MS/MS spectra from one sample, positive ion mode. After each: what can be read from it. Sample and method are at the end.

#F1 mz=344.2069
56.0499 <14%> <C3H6N+>, 86.0600 <11%> <C4H8NO+>, 89.0597 <27%> <C4H9O2+>, 98.0599 <10%> <C5H8NO+>, 109.1011 <11%> <C8H13+>, 116.0705 <19%> <C5H10NO2+>, 128.0704 <10%> <C6H10NO2+>, 133.0857 <16%> <C6H13O3+>, 140.1433 <19%> <C9H18N+>, 144.0654 <67%> <C6H10NO3+>, 146.0811 <11%> <C6H12NO3+ (loss of C11H18O3)>, 158.0811 <100%> <C7H12NO3+ (loss of C10H18O3)>, 173.1173 <17%> <C9H17O3+ (loss of C8H13NO3)>, 174.0767 <8%> <C7H12NO4+ (loss of C10H18O2)>, 226.1801 <34%> <C13H24NO2+ (loss of C4H6O4)>, 271.0596 <14%>, 272.0635 <13%>, 316.2113 <9%> <C16H30NO5+ (loss of CO)>, 326.1958 <54%> <C17H28NO5+ (loss of H2O)>, 326.2658 <7%>, 327.2007 <12%>, 344.2069 <60%> <precursor>
Best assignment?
Composition C17H30NO6+; not identified further. Retention 3.2 min.

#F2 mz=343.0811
271.0595 <100%> <C15H11O5+ (loss of C3H4O2)>, 272.0627 <7%>, 289.0697 <11%> <C15H13O6+ (loss of C3H2O)>, 325.0700 <30%> <C18H13O6+ (loss of H2O)>, 326.0731 <3%>
Annotation?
Composition C18H15O7+; not identified further. Retention 3.2 min.

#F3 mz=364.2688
55.0547 <33%> <C4H7+>, 57.0703 <20%> <C4H9+>, 67.0545 <50%> <C5H7+>, 71.0858 <32%> <C5H11+>, 79.0544 <22%> <C6H7+>, 81.0703 <41%> <C6H9+>, 83.0856 <29%> <C6H11+>, 93.0699 <34%> <C7H9+>, 95.0855 <28%> <C7H11+>, 97.1010 <46%> <C7H13+>, 99.0804 <35%> <C6H11O+>, 105.0699 <20%> <C8H9+>, 107.0853 <34%> <C8H11+>, 109.1011 <28%> <C8H13+>, 119.0854 <20%> <C9H11+>, 121.1011 <21%> <C9H13+>, 125.0961 <87%> <C8H13O+>, 151.1115 <19%> <C10H15O+>, 173.1172 <32%> <C9H17O3+ (loss of C9H21NO3)>, 189.1118 <100%> <C9H17O4+ (loss of C9H21NO2)>, 277.2157 <83%>, 346.2324 <35%>
Annotation?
Likely formula C18H34O6 ([M+NH4]+, ion C18H38NO6+). Retention 3.2 min.

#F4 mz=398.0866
241.0492 <8%> <C14H9O4+ (loss of C6H7NO4)>, 255.0648 <6%> <C15H11O4+ (loss of C5H5NO4)>, 267.0646 <9%> <C16H11O4+ (loss of C4H5NO4)>, 269.0436 <9%> <C15H9O5+ (loss of C5H7NO3)>, 283.0592 <9%> <C16H11O5+ (loss of C4H5NO3)>, 285.0387 <71%> <C15H9O6+ (loss of C5H7NO2)>, 286.0418 <5%>, 293.0434 <5%> <C17H9O5+ (loss of C3H7NO3)>, 295.0590 <10%> <C17H11O5+ (loss of C3H5NO3)>, 296.0310 <4%>, 303.0490 <9%> <C15H11O7+ (loss of C5H5NO)>, 311.0539 <20%> <C17H11O6+ (loss of C3H5NO2)>, 321.0381 <4%>, 324.0258 <42%>, 325.0295 <3%>, 327.0490 <6%> <C17H11O7+ (loss of C3H5NO)>, 339.0498 <78%> <C18H11O7+ (loss of C2H5NO)>, 340.0533 <6%>, 365.0524 <4%>, 380.0763 <100%> <C20H14NO7+ (loss of H2O)>, 381.0797 <10%>, 398.0867 <64%> <precursor>
Annotation?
Composition C20H16NO8+; not identified further. Retention 3.3 min.

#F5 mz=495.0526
285.0382 <3%>, 335.0522 <45%> <C17H12NaO6+ (loss of C5H4O6)>, 336.0558 <5%>, 361.0319 <100%>, 362.0356 <10%>, 379.0424 <60%>, 380.0462 <7%>
Which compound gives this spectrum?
[M+Na]+ of C22H16O12: Fumarprotocetraric Acid, Cc1cc(O)c(C=O)c2c1C(=O)Oc1c(COC(=O)C=CC(=O)O)c(O)c(C(=O)O)c(C)c1O2. Class: Depsides and depsidones. Retention 3.3 min.
Candidates for C22H16O12 [M+Na]+, with the chance of each: Fumarprotocetraric Acid, Cc1cc(O)c(C=O)c2c1C(=O)Oc1c(COC(=O)C=CC(=O)O)c(O)c(C(=O)O)c(C)c1O2, p=93% | Cc1cc(O)c(C=O)c2c1C(=O)Oc1c(CC(=O)OC=CC(=O)O)c(O)c(C(=O)O)c(C)c1O2, p=5% | none of these, p=2%

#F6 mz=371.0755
85.0285 <16%> <C4H5O2+>, 89.0597 <18%>, 133.0859 <10%>, 193.0495 <5%> <C10H9O4+ (loss of C9H6O4)>, 241.0482 <5%> <C14H9O4+ (loss of C5H6O4)>, 269.0431 <8%> <C15H9O5+ (loss of C4H6O3)>, 285.0391 <4%> <C15H9O6+ (loss of C4H6O2)>, 299.0543 <29%> <C16H11O6+ (loss of C3H4O2)>, 300.0588 <4%>, 317.0659 <3%>, 321.0404 <5%>, 325.0719 <5%> <C18H13O6+ (loss of CH2O2)>, 327.0862 <4%> <C18H15O6+ (loss of CO2)>, 353.0655 <100%> <C19H13O7+ (loss of H2O)>, 354.0693 <9%>
Identity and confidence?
Composition C19H15O8+; not identified further. Retention 3.4 min.

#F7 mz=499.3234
103.0388 <1%> <C4H7O3+>, 187.1483 <1%>, 211.1485 <1%>, 395.3135 <1%>, 413.0191 <1%>, 427.0328 <1%>, 439.3027 <25%> <C23H44NaO6+ (loss of C2H4O2)>, 440.3056 <2%>, 445.0438 <1%>, 463.0563 <1%>, 499.3241 <100%> <precursor>
What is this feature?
Likely formula C25H48O8 ([M+Na]+, ion C25H48NaO8+). Retention 3.4 min.
Candidates for C25H48O8 [M+Na]+, with the chance of each: Tetrasclerol A, CCCCCCCCC(O)C(O)CCC(O)C(O)CCCC(CCCCC(=O)O)OC(C)=O, p=22% | none of these, p=78%

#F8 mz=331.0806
161.0600 <4%>, 165.0552 <7%> <C9H9O3+ (loss of C8H6O4)>, 167.0339 <12%> <C8H7O4+ (loss of C9H8O3)>, 211.0758 <6%> <C14H11O2+ (loss of C3H4O5)>, 229.0870 <5%> <C14H13O3+ (loss of C3H2O4)>, 239.0711 <5%> <C15H11O3+ (loss of C2H4O4)>, 257.0815 <6%> <C15H13O4+ (loss of C2H2O3)>, 267.0645 <15%> <C16H11O4+ (loss of CH2O2 + H2O)>, 285.0751 <100%> <C16H13O5+ (loss of CH2O2)>, 286.0790 <8%>, 303.0874 <6%> <C16H15O6+ (loss of CO)>, 313.0699 <24%> <C17H13O6+ (loss of H2O)>
What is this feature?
Composition C17H15O7+; not identified further. Retention 3.5 min.

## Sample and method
Source given for the study: environmental samples
Acquired on: Q Exactive
Preparation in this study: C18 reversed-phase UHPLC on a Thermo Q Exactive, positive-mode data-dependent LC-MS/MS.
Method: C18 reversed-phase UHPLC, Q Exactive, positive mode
Project: EMP 500 Metabolomics
Accession: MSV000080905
